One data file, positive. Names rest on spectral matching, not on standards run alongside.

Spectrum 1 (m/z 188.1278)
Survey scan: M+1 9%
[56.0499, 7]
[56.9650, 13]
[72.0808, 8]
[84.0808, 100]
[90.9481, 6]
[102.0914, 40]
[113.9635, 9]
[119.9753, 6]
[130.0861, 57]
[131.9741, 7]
Ion C9H18NO3+, likely [M+H]+ of C9H17NO3; structure open. Likely class: Carboxylic acids and derivatives. tR 3.1 min. Collision energy 40.
Annotated peaks: 130.0861 = C6H12NO2+ (loss of C3H6O); 102.0914 = C5H12NO+ (loss of C4H6O2); 84.0808 = C5H10N+; 72.0808 = C4H10N+; 56.0499 = C3H6N+
Ranked candidates for C9H17NO3 [M+H]+: CCC(NC(C)CC(C)=O)C(=O)O (in silico): 0.20; CC(=O)CC(C)NC(C)(C)C(=O)O: 0.12; 3-methyl-2-(3-oxobutylamino)butanoic acid, CC(=O)CCNC(C(=O)O)C(C)C: 0.03; other: 0.65

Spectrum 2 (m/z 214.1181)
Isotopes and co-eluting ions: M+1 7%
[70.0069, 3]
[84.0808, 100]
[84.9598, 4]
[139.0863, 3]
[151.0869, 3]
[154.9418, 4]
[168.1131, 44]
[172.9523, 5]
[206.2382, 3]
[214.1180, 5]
Ion C9H16N3O3+, likely [M+H]+ of C9H15N3O3; structure open. Likely class: Carboxylic acids and derivatives. tR 3.2 min. Collision energy 40.
Annotated peaks: 214.1180 = C9H16N3O3+ precursor; 168.1131 = C8H14N3O+ (loss of CH2O2); 84.0808 = C5H10N+
Ranked candidates for C9H15N3O3 [M+H]+: NC(CCCCn1cc[nH]c1=O)C(=O)O (in silico): 0.11; other: 0.89

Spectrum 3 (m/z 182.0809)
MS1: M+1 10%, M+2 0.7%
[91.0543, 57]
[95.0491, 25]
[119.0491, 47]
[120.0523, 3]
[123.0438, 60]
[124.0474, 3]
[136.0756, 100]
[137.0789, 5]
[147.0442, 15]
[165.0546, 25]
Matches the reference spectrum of Tyrosine. Formula C9H11NO3, ion [M+H]+, structure NC(Cc1ccc(O)cc1)C(=O)O. tR 3.4 min. Collision energy 40.
Annotated peaks: 165.0546 = C9H9O3+ (loss of NH3); 147.0442 = C9H7O2+ (loss of H2O + NH3); 136.0756 = C8H10NO+ (loss of CH2O2); 123.0438 = C7H7O2+ (loss of C2H5NO); 119.0491 = C8H7O+ (loss of CH5NO2); 95.0491 = C6H7O+ (loss of C3H5NO2); 91.0543 = C7H7+ (loss of C2H5NO3)

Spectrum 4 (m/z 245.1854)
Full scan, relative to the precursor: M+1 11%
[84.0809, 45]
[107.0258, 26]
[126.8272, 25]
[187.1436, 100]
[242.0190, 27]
The ion is C12H25N2O3+. tR 2.9 min. Collision energy 40.
Annotated peaks: 187.1436 = C9H19N2O2+ (loss of C3H6O); 84.0809 = C5H10N+
Ranked candidates for C12H24N2O3 [M+H]+: 2-amino-6-(hexanoylamino)hexanoic acid, CCCCCC(=O)NCCCCC(N)C(=O)O: 0.12; 6-amino-2-(hexanoylamino)hexanoic acid, CCCCCC(=O)NC(CCCCN)C(=O)O: 0.07; other: 0.81

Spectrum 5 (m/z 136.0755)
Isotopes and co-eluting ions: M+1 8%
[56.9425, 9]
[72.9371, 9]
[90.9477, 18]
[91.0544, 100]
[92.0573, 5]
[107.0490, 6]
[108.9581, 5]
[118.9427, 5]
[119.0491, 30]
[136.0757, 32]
The ion is C8H10NO+. Possibly formed in the source. tR 3.4 min. Collision energy 40.
Annotated peaks: 136.0757 = C8H10NO+ precursor; 119.0491 = C8H7O+ (loss of NH3); 107.0490 = C7H7O+ (loss of CH3N); 91.0544 = C7H7+ (loss of CH3NO)

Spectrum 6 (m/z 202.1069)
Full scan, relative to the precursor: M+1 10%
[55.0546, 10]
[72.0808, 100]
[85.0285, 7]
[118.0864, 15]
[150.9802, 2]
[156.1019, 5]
The ion is C9H16NO4+. Likely class: Carboxylic acids and derivatives. tR 2.9 min. Collision energy 40.
Annotated peaks: 156.1019 = C8H14NO2+ (loss of CH2O2); 118.0864 = C5H12NO2+ (loss of C4H4O2); 85.0285 = C4H5O2+; 72.0808 = C4H10N+; 55.0546 = C4H7+

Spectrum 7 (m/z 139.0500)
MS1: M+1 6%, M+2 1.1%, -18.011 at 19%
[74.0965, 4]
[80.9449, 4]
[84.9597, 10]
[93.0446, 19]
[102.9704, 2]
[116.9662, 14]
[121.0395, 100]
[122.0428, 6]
Ion C6H7N2O2+, likely [M+H]+ of C6H6N2O2; structure open. tR 2.9 min. Collision energy 40.
Annotated peaks: 121.0395 = C6H5N2O+ (loss of H2O); 93.0446 = C5H5N2+ (loss of CH2O2)
Ranked candidates for C6H6N2O2 [M+H]+: 2-aminonicotinic acid, Nc1ncccc1C(=O)O: 0.30; Urocanic acid, O=C(O)C=Cc1cnc[nH]1: 0.11; other: 0.59

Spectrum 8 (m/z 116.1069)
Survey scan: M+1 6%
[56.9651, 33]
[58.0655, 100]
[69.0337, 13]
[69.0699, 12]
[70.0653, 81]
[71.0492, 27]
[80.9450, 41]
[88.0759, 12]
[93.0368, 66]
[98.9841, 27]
The ion is C6H14NO+. tR 3.1 min. Collision energy 40.
Annotated peaks: 88.0759 = C4H10NO+ (loss of C2H4); 71.0492 = C4H7O+ (loss of C2H7N); 70.0653 = C4H8N+ (loss of C2H6O); 69.0699 = C5H9+ (loss of CH5NO); 58.0655 = C3H8N+ (loss of C3H6O)

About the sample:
Species: Canis lupus familiaris
Acquired on: Thermo Q Exactive Orbitrap
Material: serum
Sample: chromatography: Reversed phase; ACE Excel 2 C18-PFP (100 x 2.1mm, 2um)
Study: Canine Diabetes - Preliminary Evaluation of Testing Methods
